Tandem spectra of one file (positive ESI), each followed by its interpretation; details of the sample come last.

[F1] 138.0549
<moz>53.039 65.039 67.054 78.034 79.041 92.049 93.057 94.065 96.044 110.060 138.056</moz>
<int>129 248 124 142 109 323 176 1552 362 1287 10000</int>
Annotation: [M+H]+, C7H7NO2, C[n+]1cccc(C(=O)[O-])c1, Trigonelline [level 2] No standard was run, so an isomer is possible. Eluted at 10.1 min.
Fragment ions: m/z 53.039 C4H5+ (loss of C3H3NO2); m/z 65.039 C5H5+ (loss of C2H3NO2); m/z 67.054 C5H7+ (loss of C2HNO2); m/z 78.034 C5H4N+ (loss of C2H4O2); m/z 92.049 C6H6N+ (loss of CH2O2); m/z 93.057 C6H7N+•; m/z 94.065 C6H8N+ (loss of CO2); m/z 96.044 C5H6NO+ (loss of C2H2O); m/z 110.060 C6H8NO+ (loss of CO); m/z 138.056 precursor

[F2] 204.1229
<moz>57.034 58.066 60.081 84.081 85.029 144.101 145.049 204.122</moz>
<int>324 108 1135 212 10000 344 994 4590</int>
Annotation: C9H17NO4, seen as [M+H]+. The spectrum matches Acetylcarnitine, CC(=O)OC(CC(=O)[O-])C[N+](C)(C)C (MSI level 2). Eluted at 9.6 min.
Fragment ions: m/z 57.034 C3H5O+ (loss of C6H13NO3); m/z 58.066 C3H8N+ dimethyliminium; m/z 60.081 C3H10N+ protonated trimethylamine; m/z 84.081 C5H10N+ (loss of C4H8O4); m/z 85.029 C4H5O2+ acylcarnitine marker; m/z 144.101 C7H14NO2+ (loss of C2H4O2); m/z 145.049 C6H9O4+ (loss of C3H9N); m/z 204.122 precursor

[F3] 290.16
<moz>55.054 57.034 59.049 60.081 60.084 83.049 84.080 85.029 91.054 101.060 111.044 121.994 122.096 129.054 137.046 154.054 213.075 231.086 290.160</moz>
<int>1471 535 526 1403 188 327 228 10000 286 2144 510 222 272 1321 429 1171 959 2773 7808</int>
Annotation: [M+H]+ of CAR 6:1;O2, C13H23NO6; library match, given at the level the spectrum supports. Eluted at 9.4 min.
Fragment ions: m/z 55.054 C4H7+; m/z 57.034 C3H5O+; m/z 59.049 C3H7O+; m/z 60.081 C3H10N+; m/z 83.049 C5H7O+; m/z 85.029 C4H5O2+; m/z 101.060 C5H9O2+ (loss of C8H15NO4); m/z 129.054 C6H9O3+ (loss of C7H15NO3); m/z 213.075 C10H13O5+ (loss of C3H11NO); m/z 231.086 C10H15O6+ (loss of C3H9N); m/z 290.160 precursor

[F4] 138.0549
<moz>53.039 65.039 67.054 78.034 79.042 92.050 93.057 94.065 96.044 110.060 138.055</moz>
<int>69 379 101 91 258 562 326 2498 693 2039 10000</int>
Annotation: Putatively Trigonelline (C7H7NO2, [M+H]+): C[n+]1cccc(C(=O)[O-])c1. Eluted at 10.3 min.
Fragment ions: m/z 53.039 C4H5+ (loss of C3H3NO2); m/z 65.039 C5H5+ (loss of C2H3NO2); m/z 67.054 C5H7+ (loss of C2HNO2); m/z 78.034 C5H4N+ (loss of C2H4O2); m/z 92.050 C6H6N+ (loss of CH2O2); m/z 93.057 C6H7N+•; m/z 94.065 C6H8N+ (loss of CO2); m/z 96.044 C5H6NO+ (loss of C2H2O); m/z 110.060 C6H8NO+ (loss of CO); m/z 138.055 precursor

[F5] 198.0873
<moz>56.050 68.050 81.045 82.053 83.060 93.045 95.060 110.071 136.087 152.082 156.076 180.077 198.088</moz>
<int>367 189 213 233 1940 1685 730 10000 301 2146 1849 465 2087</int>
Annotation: [M+H]+, C8H11N3O3, CC(=O)NC(Cc1cnc[nH]1)C(=O)O, N-Acetylhistidine [level 2] Isomers are not excluded. Eluted at 9.4 min.
Fragment ions: m/z 56.050 C3H6N+ (loss of C5H6N2O3); m/z 68.050 C4H6N+ (loss of C4H6N2O3); m/z 81.045 C4H5N2+ (piece *Cc1cnc[nH]1); m/z 83.060 C4H7N2+ (piece *Cc1cnc[nH]1); m/z 93.045 C5H5N2+ (loss of C3H7NO3); m/z 95.060 C5H7N2+ (loss of C3H5NO3); m/z 110.071 C5H8N3+ histidine immonium; m/z 152.082 C7H10N3O+ (loss of CH2O2); m/z 156.076 C6H10N3O2+ (loss of C2H2O); m/z 180.077 C8H10N3O2+ (loss of H2O); m/z 198.088 precursor

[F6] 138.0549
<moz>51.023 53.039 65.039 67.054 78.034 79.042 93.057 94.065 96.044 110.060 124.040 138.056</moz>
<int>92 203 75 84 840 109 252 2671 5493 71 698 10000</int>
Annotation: Putatively Homarine (C7H7NO2, [M+H]+): C[n+]1ccccc1C(=O)[O-]. Eluted at 8.9 min.
Fragment ions: m/z 53.039 C4H5+ (loss of C3H3NO2); m/z 67.054 C5H7+ (loss of C2HNO2); m/z 78.034 C5H4N+ (loss of C2H4O2); m/z 94.065 C6H8N+ (loss of CO2); m/z 96.044 C5H6NO+ (loss of C2H2O); m/z 110.060 C6H8NO+ (loss of CO); m/z 124.040 C6H6NO2+ (loss of CH2); m/z 138.056 precursor

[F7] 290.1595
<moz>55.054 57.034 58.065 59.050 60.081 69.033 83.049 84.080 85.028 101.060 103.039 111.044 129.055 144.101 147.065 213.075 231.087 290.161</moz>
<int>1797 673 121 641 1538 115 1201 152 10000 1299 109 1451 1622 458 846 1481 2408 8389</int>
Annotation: [M+H]+ of CAR 6:1;O2, C13H23NO6; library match, given at the level the spectrum supports. Eluted at 10.3 min.
Fragment ions: m/z 55.054 C4H7+; m/z 57.034 C3H5O+; m/z 58.065 C3H8N+; m/z 59.050 C3H7O+; m/z 60.081 C3H10N+; m/z 83.049 C5H7O+; m/z 84.080 C5H10N+; m/z 85.028 C4H5O2+; m/z 101.060 C5H9O2+ (loss of C8H15NO4); m/z 111.044 C6H7O2+ (loss of C7H17NO4); m/z 129.055 C6H9O3+ (loss of C7H15NO3); m/z 144.101 C7H14NO2+ (loss of C6H10O4); m/z 213.075 C10H13O5+ (loss of C3H11NO); m/z 231.087 C10H15O6+ (loss of C3H9N); m/z 290.161 precursor

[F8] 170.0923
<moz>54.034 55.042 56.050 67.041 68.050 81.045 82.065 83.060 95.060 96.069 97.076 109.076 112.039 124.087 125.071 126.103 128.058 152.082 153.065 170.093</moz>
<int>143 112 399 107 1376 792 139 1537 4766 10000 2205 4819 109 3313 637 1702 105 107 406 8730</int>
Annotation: Neutral formula C7H11N3O2 ([M+H]+); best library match 1-Methyl-L-histidine, SMILES Cn1cnc(CC(N)C(=O)O)c1. The isomer 3-methylhistidine (Cn1cncc1CC(N)C(=O)O) fits about as well. Eluted at 10.9 min.
Fragment ions: m/z 54.034 C3H4N+ (loss of C4H8N2O2); m/z 56.050 C3H6N+ (loss of C4H6N2O2); m/z 68.050 C4H6N+ (loss of C3H6N2O2); m/z 81.045 C4H5N2+ (loss of C3H7NO2); m/z 82.065 C5H8N+ (loss of C2H4N2O2); m/z 83.060 C4H7N2+ (loss of C3H5NO2); m/z 95.060 C5H7N2+ (loss of C2H5NO2); m/z 97.076 C5H9N2+ (loss of C2H3NO2); m/z 109.076 C6H9N2+ (loss of CH3NO2); m/z 112.039 C5H6NO2+ (loss of C2H6N2); m/z 124.087 C6H10N3+ (loss of CH2O2); m/z 125.071 C6H9N2O+ (loss of CH3NO); m/z 126.103 C6H12N3+ (loss of CO2); m/z 153.065 C7H9N2O2+ (loss of NH3); m/z 170.093 precursor

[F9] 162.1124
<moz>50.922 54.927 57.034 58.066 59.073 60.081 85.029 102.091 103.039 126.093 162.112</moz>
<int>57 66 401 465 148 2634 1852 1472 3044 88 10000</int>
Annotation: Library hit: Carnitine; C7H15NO3; [M+H]+; C[N+](C)(C)CC(O)CC(=O)[O-]. Stereochemistry is not determined. Eluted at 11.3 min.
Fragment ions: m/z 57.034 C3H5O+ (loss of C4H11NO2); m/z 58.066 C3H8N+ dimethyliminium; m/z 60.081 C3H10N+ protonated trimethylamine; m/z 85.029 C4H5O2+ acylcarnitine marker; m/z 102.091 C5H12NO+ (loss of C2H4O2); m/z 103.039 C4H7O3+ (loss of C3H9N); m/z 162.112 precursor

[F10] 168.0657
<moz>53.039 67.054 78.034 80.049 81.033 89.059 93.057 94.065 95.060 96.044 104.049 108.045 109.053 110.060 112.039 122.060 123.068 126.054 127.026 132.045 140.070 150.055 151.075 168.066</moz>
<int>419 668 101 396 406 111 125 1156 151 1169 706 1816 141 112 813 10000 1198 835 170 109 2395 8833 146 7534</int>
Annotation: Unassigned. Eluted at 8.6 min.

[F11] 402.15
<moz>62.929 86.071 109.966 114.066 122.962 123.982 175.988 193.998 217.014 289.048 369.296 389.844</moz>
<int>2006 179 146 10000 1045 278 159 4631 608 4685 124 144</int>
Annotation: Unassigned. Eluted at 8.9 min.

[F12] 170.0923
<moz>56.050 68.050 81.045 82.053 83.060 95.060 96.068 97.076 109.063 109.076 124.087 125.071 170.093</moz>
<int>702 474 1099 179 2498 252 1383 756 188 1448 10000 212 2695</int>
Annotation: [M+H]+ of 3-methylhistidine (C7H11N3O2); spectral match. Cn1cncc1CC(N)C(=O)O Alternative with the same formula: alpha-Methylhistidine (CC(N)(Cc1c[nH]cn1)C(=O)O). Eluted at 10.6 min.
Fragment ions: m/z 56.050 C3H6N+ (loss of C4H6N2O2); m/z 68.050 C4H6N+ (loss of C3H6N2O2); m/z 81.045 C4H5N2+ (loss of C3H7NO2); m/z 83.060 C4H7N2+ (loss of C3H5NO2); m/z 95.060 C5H7N2+ (loss of C2H5NO2); m/z 97.076 C5H9N2+ (loss of C2H3NO2); m/z 109.076 C6H9N2+ (loss of CH3NO2); m/z 124.087 C6H10N3+ (loss of CH2O2); m/z 125.071 C6H9N2O+ (loss of CH3NO); m/z 170.093 precursor

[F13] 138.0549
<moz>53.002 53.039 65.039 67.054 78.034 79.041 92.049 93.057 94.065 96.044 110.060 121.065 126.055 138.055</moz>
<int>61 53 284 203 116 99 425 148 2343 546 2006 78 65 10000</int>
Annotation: [M+H]+ of Trigonelline (C7H7NO2); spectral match. C[n+]1cccc(C(=O)[O-])c1 A positional isomer or stereoisomer could give the same spectrum. Eluted at 10.6 min.
Fragment ions: m/z 53.039 C4H5+ (loss of C3H3NO2); m/z 65.039 C5H5+ (loss of C2H3NO2); m/z 67.054 C5H7+ (loss of C2HNO2); m/z 78.034 C5H4N+ (loss of C2H4O2); m/z 92.049 C6H6N+ (loss of CH2O2); m/z 94.065 C6H8N+ (loss of CO2); m/z 96.044 C5H6NO+ (loss of C2H2O); m/z 110.060 C6H8NO+ (loss of CO); m/z 138.055 precursor

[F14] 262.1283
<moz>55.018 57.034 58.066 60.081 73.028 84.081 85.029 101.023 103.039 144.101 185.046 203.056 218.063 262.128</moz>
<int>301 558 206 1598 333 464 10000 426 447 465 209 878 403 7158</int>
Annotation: Lipid CAR 4:1;O2 (C11H19NO6, [M+H]+), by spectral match. Eluted at 10.9 min.
Fragment ions: m/z 57.034 C3H5O+; m/z 60.081 C3H10N+; m/z 73.028 C3H5O2+ (loss of C8H15NO4); m/z 85.029 C4H5O2+ (loss of C7H15NO4); m/z 101.023 C4H5O3+ (loss of C7H15NO3); m/z 103.039 C4H7O3+ (loss of C7H13NO3); m/z 144.101 C7H14NO2+ (loss of C4H6O4); m/z 203.056 C8H11O6+ (loss of C3H9N); m/z 262.128 precursor

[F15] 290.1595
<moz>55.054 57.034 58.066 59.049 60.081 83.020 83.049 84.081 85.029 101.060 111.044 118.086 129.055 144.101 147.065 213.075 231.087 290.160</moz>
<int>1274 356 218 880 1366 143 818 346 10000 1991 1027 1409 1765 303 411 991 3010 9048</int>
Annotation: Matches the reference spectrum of CAR 6:1;O2: C13H23NO6, ion [M+H]+. The places of the oxygens and of any double bond are not determined. Eluted at 10.0 min.
Fragment ions: m/z 55.054 C4H7+; m/z 57.034 C3H5O+; m/z 58.066 C3H8N+; m/z 59.049 C3H7O+; m/z 60.081 C3H10N+; m/z 83.049 C5H7O+; m/z 84.081 C5H10N+; m/z 85.029 C4H5O2+; m/z 101.060 C5H9O2+ (loss of C8H15NO4); m/z 111.044 C6H7O2+ (loss of C7H17NO4); m/z 129.055 C6H9O3+ (loss of C7H15NO3); m/z 144.101 C7H14NO2+ (loss of C6H10O4); m/z 213.075 C10H13O5+ (loss of C3H11NO); m/z 231.087 C10H15O6+ (loss of C3H9N); m/z 290.160 precursor

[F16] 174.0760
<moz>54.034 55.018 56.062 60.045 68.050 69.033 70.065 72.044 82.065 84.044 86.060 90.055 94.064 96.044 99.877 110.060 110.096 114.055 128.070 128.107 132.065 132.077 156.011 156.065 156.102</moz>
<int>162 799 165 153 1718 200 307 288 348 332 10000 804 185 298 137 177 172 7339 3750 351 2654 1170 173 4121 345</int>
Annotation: Tentative: Oxaceprol (C7H11NO4, [M+H]+), CC(=O)N1CC(O)CC1C(=O)O, or a close isomer. Eluted at 8.8 min.
Fragment ions: m/z 68.050 C4H6N+ (loss of C3H6O4); m/z 86.060 C4H8NO+ (loss of C3H4O3); m/z 114.055 C5H8NO2+ (loss of C2H4O2); m/z 128.070 C6H10NO2+ (loss of CH2O2); m/z 132.065 C5H10NO3+ (loss of C2H2O); m/z 156.065 C7H10NO3+ (loss of H2O)

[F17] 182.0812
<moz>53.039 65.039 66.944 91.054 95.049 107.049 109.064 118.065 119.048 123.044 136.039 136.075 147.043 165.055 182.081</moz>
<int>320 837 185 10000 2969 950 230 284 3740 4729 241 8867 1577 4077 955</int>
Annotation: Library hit: Tyrosine; C9H11NO3; [M+H]+; c1(CC(N)C(=O)O)ccc(O)cc1. Eluted at 11.4 min.
Fragment ions: m/z 65.039 C5H5+ (loss of C4H7NO3); m/z 91.054 C7H7+ benzyl/tropylium; m/z 95.049 C6H7O+ (piece *c1ccc(O)cc1); m/z 107.049 C7H7O+ hydroxybenzyl; m/z 109.064 C7H9O+ (piece *Cc1ccc(O)cc1); m/z 118.065 C8H8N+ (loss of CH2O2 + H2O); m/z 119.048 C8H7O+ (loss of CH5NO2); m/z 123.044 C7H7O2+ (loss of C2H5NO); m/z 136.075 C8H10NO+ tyrosine immonium; m/z 165.055 C9H9O3+ (loss of NH3); m/z 182.081 precursor

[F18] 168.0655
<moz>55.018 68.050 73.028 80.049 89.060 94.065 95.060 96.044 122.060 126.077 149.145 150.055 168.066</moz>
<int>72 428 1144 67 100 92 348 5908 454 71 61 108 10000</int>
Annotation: Not annotated. Eluted at 9.8 min.

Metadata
Organism or sample type: Homo sapiens
Acquired on: Q Exactive
Study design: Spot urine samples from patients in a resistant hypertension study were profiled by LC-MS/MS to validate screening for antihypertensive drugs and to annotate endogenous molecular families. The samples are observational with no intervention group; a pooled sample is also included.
Clinical group: resistant hypertension patients
Material: urine
Method: pHILIC, Q Exactive, positive mode MS/MS
Smoking: Smoker
Extract: chloroform/methanol/water (1:3:1)
Dataset: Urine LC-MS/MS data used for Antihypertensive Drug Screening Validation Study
